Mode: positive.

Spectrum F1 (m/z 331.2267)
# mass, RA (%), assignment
331.2277, 100, precursor
161.1324, 45, C12H17+ (C9H14O3 lost)
135.1167, 29, C10H15+ (C11H16O3 lost)
147.1170, 28, C11H15+ (C10H16O3 lost)
175.1485, 23, C13H19+ (C8H12O3 lost)
203.1070, 17, C13H15O2+ (C8H16O lost)
313.2184, 15, 
109.1014, 10, C8H13+
149.1328, 10, C11H17+ (C10H14O3 lost)
93.0699, 10, C7H9+
119.0858, 9, C9H11+
121.1010, 8, C9H13+
81.0702, 8, C6H9+
267.2105, 8, C20H27+ (CH2O2 + H2O lost)
Result: Ion formula C21H31O3+; adduct and structure open. Confidence 1.00. It comes off at 240 s.

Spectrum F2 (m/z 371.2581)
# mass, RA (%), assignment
353.2475, 100, C24H33O2+ (H2O lost)
371.2584, 92, precursor
335.2369, 26, C24H31O+ (2 H2O lost)
95.0855, 21, C7H11+
157.1013, 16, C12H13+
211.1484, 14, C16H19+ (C8H16O3 lost)
354.2509, 13, 
145.1011, 13, C11H13+
159.1168, 13, C12H15+
175.1118, 11, C12H15O+ (C12H20O2 lost)
197.1320, 11, C15H17+ (C9H18O3 lost)
107.0856, 10, C8H11+
81.0700, 9, C6H9+
105.0698, 8, C8H9+
Result: Ion formula C24H35O3+; adduct and structure open. Likely class: Steroids and steroid derivatives. Confidence 1.00. It comes off at 236 s.

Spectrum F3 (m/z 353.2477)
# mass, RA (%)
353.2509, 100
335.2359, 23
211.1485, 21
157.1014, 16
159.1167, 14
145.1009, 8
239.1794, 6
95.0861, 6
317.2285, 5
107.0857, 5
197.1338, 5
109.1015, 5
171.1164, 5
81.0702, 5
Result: No confident match or formula. It comes off at 253 s.

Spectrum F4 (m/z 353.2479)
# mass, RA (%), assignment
353.2478, 100, precursor
335.2372, 20, C24H31O+ (H2O lost)
157.1014, 14, C12H13+ (C12H20O2 lost)
95.0855, 12, C7H11+
211.1480, 10, C16H19+ (C8H14O2 lost)
317.2261, 9, C24H29+ (2 H2O lost)
225.1638, 8, C17H21+ (C7H12O2 lost)
197.1323, 8, C15H17+ (C9H16O2 lost)
159.1171, 8, C12H15+ (C12H18O2 lost)
105.0699, 7, C8H9+
81.0702, 7, C6H9+
93.0700, 6, C7H9+
131.0856, 6, C10H11+
185.1327, 6, C14H17+ (C10H16O2 lost)
Result: Ion formula C24H33O2+; adduct and structure open. Likely class: Steroids and steroid derivatives. Confidence 0.99. It comes off at 236 s.

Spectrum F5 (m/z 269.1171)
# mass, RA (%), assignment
175.0755, 100, C11H11O2+ (C6H6O lost)
269.1171, 72, precursor
251.1065, 49, C17H15O2+ (H2O lost)
107.0492, 12, C7H7O+ (C10H10O2 lost)
208.9392, 6, 
172.1132, 6, 
127.0007, 5, 
93.0699, 5, C7H9+ (C10H8O3 lost)
53.0392, 4, 
Result: Ion formula C17H17O3+; adduct and structure open. Confidence 1.00. It comes off at 248 s.

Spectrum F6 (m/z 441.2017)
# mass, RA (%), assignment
177.0546, 100, C10H9O3+ feruloyl acylium
265.1543, 24, C14H21N2O3+ (*NCCCCNC(=O)C=Cc1ccc(O)c(OC)c1)
145.0283, 22, C9H5O2+
178.0582, 4, 
248.1284, 4, C14H18NO3+ (*CCCCNC(=O)C=Cc1ccc(O)c(OC)c1)
Result: [M+H]+, C24H28N2O6, COc1cc(C=CC(=O)NCCCCNC(=O)C=Cc2ccc(O)c(OC)c2)ccc1O, Diferuloyl putrescine [level 2]. Class: Phenols. It comes off at 227 s.

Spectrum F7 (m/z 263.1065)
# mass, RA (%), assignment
263.1066, 100, precursor
245.0960, 50, C18H13O+ (H2O lost)
235.1115, 15, C17H15O+ (CO lost)
248.0826, 13, C17H12O2+•
217.1016, 10, C17H13+ (CH2O2 lost)
135.0441, 10, C8H7O2+ (C10H8 lost)
107.0493, 8, C7H7O+ (C11H8O lost)
233.0960, 7, C17H13O+ (CH2O lost)
220.0883, 7, C16H12O+•
261.0929, 5, 
119.0492, 3, C8H7O+ (C10H8O lost)
131.0494, 3, C9H7O+ (C9H8O lost)
231.0804, 3, C17H11O+ (CH4O lost)
91.0544, 2, C7H7+ (C11H8O2 lost)
Result: Ion formula C18H15O2+; adduct and structure open. Confidence 1.00. It comes off at 255 s.

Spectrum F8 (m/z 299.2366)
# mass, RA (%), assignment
299.2362, 100, precursor
281.2259, 47, C21H29+ (H2O lost)
121.1018, 14, C9H13+ (C12H18O lost)
201.1642, 12, C15H21+ (C6H10O lost)
147.1176, 11, C11H15+ (C10H16O lost)
159.1178, 10, C12H15+ (C9H16O lost)
133.1015, 9, C10H13+ (C11H18O lost)
185.1331, 9, C14H17+ (C7H14O lost)
95.0859, 9, C7H11+
81.0702, 8, C6H9+
135.1176, 8, C10H15+ (C11H16O lost)
149.1327, 8, C11H17+ (C10H14O lost)
271.2410, 7, C20H31+ (CO lost)
93.0700, 7, C7H9+
Result: Ion formula C21H31O+; adduct and structure open. Likely class: Steroids and steroid derivatives. Confidence 1.00. It comes off at 241 s.

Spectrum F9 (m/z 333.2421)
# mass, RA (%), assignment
333.2424, 100, precursor
107.0855, 25, C8H11+
149.1328, 20, C11H17+ (C10H16O3 lost)
135.1166, 16, C10H15+ (C11H18O3 lost)
161.1330, 16, C12H17+ (C9H16O3 lost)
81.0700, 16, C6H9+
95.0854, 13, C7H11+
133.1011, 13, C10H13+
147.1167, 11, C11H15+ (C10H18O3 lost)
145.1014, 11, C11H13+ (C10H20O3 lost)
279.2109, 11, C21H27+ (3 H2O lost)
315.2313, 10, C21H31O2+ (H2O lost)
121.1013, 10, C9H13+
119.0855, 10, C9H11+
Result: C21H33O3+; most likely C21H32O3 as [M+H]+. No structure assigned. Likely class: Steroids and steroid derivatives. Confidence 0.93. It comes off at 255 s.
Candidates for C21H32O3 [M+H]+, with the chance of each: CC12CCC3C(CCC4CC(O)CCC43C)C1CC=C2C(=O)CO (in silico), p=10% | Alfaxalone, CC(=O)C1CCC2C3CCC4CC(O)CCC4(C)C3C(=O)CC12C, p=7% | CC(=O)C1=CC(O)C2C3CCC4CC(O)CCC4(C)C3CCC12C, p=6% | CC(=O)C1CC2C3CCC4CC(O)CCC4(C)C3CCC2(C)C1=O, p=4% | CC(=O)C12OC1CC1C3CCC4CC(O)CCC4(C)C3CCC12C, p=3% | none of these, p=70%

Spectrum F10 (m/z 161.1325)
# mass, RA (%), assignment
161.1326, 100, precursor
119.0856, 46, C9H11+ (C3H6 lost)
105.0698, 30, C8H9+ (C4H8 lost)
133.1015, 19, C10H13+ (C2H4 lost)
91.0542, 9, C7H7+ (C5H10 lost)
67.0548, 6, C5H7+ (C7H10 lost)
84.9602, 4, 
81.0703, 4, C6H9+ (C6H8 lost)
93.0706, 4, C7H9+ (C5H8 lost)
95.0860, 4, C7H11+ (C5H6 lost)
78.9311, 3, 
69.0706, 3, C5H9+ (C7H8 lost)
50.9553, 2, 
Result: Ion formula C12H17+; adduct and structure open. Confidence 0.99. It comes off at 253 s.

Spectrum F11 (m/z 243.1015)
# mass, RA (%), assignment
133.0648, 100, C9H9O+ (C6H6O2 lost)
123.0441, 79, C7H7O2+ (C8H8O lost)
107.0492, 52, C7H7O+ hydroxybenzyl
105.0701, 12, C8H9+ (C7H6O3 lost)
243.1024, 9, precursor
149.0600, 5, C9H9O2+ (*C1COc2cc(O)ccc2C1)
134.0677, 5, 
121.0647, 3, C8H9O+ (C7H6O2 lost)
124.0476, 3, 
137.0600, 2, C8H9O2+ (C7H6O lost)
Result: C15H14O3, seen as [M+H]+. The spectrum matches Equol, Oc1ccc(C2COc3cc(O)ccc3C2)cc1 (MSI level 2). Class: Phenylpropanoids and polyketides > Isoflavonoids. It comes off at 251 s.

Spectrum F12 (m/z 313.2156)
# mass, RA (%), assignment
313.2159, 100, precursor
85.0649, 67, C5H9O+
105.0700, 38, C8H9+
295.2047, 13, C21H27O+ (H2O lost)
277.1947, 10, C21H25+ (2 H2O lost)
248.9015, 10, 
95.0853, 9, C7H11+
221.1307, 8, 
131.0856, 7, C10H11+ (C11H18O2 lost)
207.1200, 7, 
108.0442, 6, 
73.0707, 6, 
69.0342, 5, C4H5O+
53.0780, 4, 
Result: Ion formula C21H29O2+; adduct and structure open. Confidence 1.00. It comes off at 231 s.

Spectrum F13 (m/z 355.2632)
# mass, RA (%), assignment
355.2631, 100, precursor
199.1481, 14, C15H19+ (C9H16O2 lost)
105.0699, 12, C8H9+
145.1009, 11, C11H13+
81.0700, 10, C6H9+
107.0855, 10, C8H11+
213.1638, 10, C16H21+ (C8H14O2 lost)
161.1328, 8, C12H17+ (C12H18O2 lost)
147.1168, 8, C11H15+
95.0857, 7, C7H11+
159.1169, 7, C12H15+ (C12H20O2 lost)
133.1012, 7, C10H13+
131.0858, 7, C10H11+
241.1950, 6, C18H25+ (C6H10O2 lost)
Result: Ion formula C24H35O2+; adduct and structure open. Likely class: Steroids and steroid derivatives. Confidence 1.00. It comes off at 228 s.

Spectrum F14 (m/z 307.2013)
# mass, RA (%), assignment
182.1176, 100, C10H16NO2+ (C7H11NO lost)
122.0965, 35, C8H12N+ (C9H15NO3 lost)
247.1804, 17, C15H23N2O+ (C2H4O2 lost)
164.1070, 10, C10H14NO+ (C7H13NO2 lost)
307.2017, 8, precursor
126.0915, 7, C7H12NO+ (C10H15NO2 lost)
183.1211, 6, 
83.0856, 4, C6H11+
55.0547, 2, 
Result: Tentative composition C17H27N2O3+. Confidence 0.51. It comes off at 246 s.

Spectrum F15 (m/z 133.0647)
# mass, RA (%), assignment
133.0648, 100, precursor
105.0699, 81, C8H9+ (CO lost)
91.0542, 18, C7H7+ (C2H2O lost)
79.0545, 6, C6H7+ (C3H2O lost)
131.0857, 6, 
103.0543, 3, C8H7+ (CH2O lost)
100.8573, 2, 
Result: Ion formula C9H9O+; adduct and structure open. Confidence 1.00. It comes off at 251 s.

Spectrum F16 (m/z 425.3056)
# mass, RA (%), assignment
173.1326, 100, C13H17+
425.3049, 63, precursor
159.1170, 47, C12H15+
161.1323, 42, C12H17+
145.1009, 33, C11H13+
133.1011, 30, C10H13+
119.0852, 29, C9H11+
187.1478, 29, C14H19+
175.1486, 27, C13H19+
131.0856, 26, C10H11+
95.0856, 25, C7H11+
81.0701, 24, C6H9+
107.0854, 21, C8H11+
185.1328, 20, C14H17+
Result: Ion formula C28H41O3+; adduct and structure open. Confidence 1.00. It comes off at 252 s.

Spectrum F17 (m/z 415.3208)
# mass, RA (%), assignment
415.3212, 100, precursor
397.3091, 44, C27H41O2+ (H2O lost)
379.3000, 39, C27H39O+ (2 H2O lost)
109.1012, 25, C8H13+
159.1166, 14, C12H15+
145.1012, 13, C11H13+
107.0856, 11, C8H11+
253.1935, 9, 
133.1011, 9, C10H13+
81.0701, 8, C6H9+
67.0543, 8, C5H7+
315.9326, 7, 
141.0913, 7, C8H13O2+
197.1331, 7, C15H17+
Result: Ion formula C27H43O3+; adduct and structure open. Likely class: Steroids and steroid derivatives. Confidence 1.00. It comes off at 240 s.

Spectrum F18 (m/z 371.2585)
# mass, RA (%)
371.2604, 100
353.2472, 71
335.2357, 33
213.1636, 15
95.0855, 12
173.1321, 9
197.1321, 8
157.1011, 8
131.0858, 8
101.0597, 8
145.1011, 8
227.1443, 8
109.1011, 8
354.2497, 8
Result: No confident match or formula. It comes off at 225 s.

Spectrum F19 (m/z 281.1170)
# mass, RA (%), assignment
133.0648, 100, C9H9O+ (C9H8O2 lost)
281.1170, 19, precursor
263.1067, 15, C18H15O2+ (H2O lost)
149.0598, 9, C9H9O2+ (C9H8O lost)
107.0491, 7, C7H7O+ (C11H10O2 lost)
245.0961, 7, C18H13O+ (2 H2O lost)
134.0681, 5, 
105.0699, 3, 
Result: Ion formula C18H17O3+; adduct and structure open. Likely class: Furanoid lignans. Confidence 0.98. It comes off at 254 s.
Candidates for C18H18O4 [M+H-H2O]+, with the chance of each: Enterolactone, O=C1OCC(Cc2cccc(O)c2)C1Cc1cccc(O)c1, p=30% | none of these, p=70%

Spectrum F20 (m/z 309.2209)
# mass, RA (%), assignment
309.2212, 100, precursor
291.2114, 22, C22H27+ (H2O lost)
281.2249, 15, 
251.1792, 13, C19H23+ (C3H6O lost)
263.0815, 12, 
235.1485, 11, C18H19+ (C4H10O lost)
185.1329, 9, C14H17+ (C8H12O lost)
159.1168, 9, C12H15+ (C10H14O lost)
81.0699, 7, C6H9+
281.0913, 4, 
171.1172, 4, C13H15+ (C9H14O lost)
253.1951, 4, C19H25+ (C3H4O lost)
199.1474, 3, C15H19+ (C7H10O lost)
105.0695, 3, C8H9+
Result: Ion formula C22H29O+; adduct and structure open. Confidence 0.97. It comes off at 241 s.

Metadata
Organism: Rattus
MS platform: Q Exactive
Preparation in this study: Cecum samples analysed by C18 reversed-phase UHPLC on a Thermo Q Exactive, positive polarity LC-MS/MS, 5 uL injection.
Material: cecum
Method: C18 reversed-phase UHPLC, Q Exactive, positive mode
Data set: SEED - Rat Cecum
MassIVE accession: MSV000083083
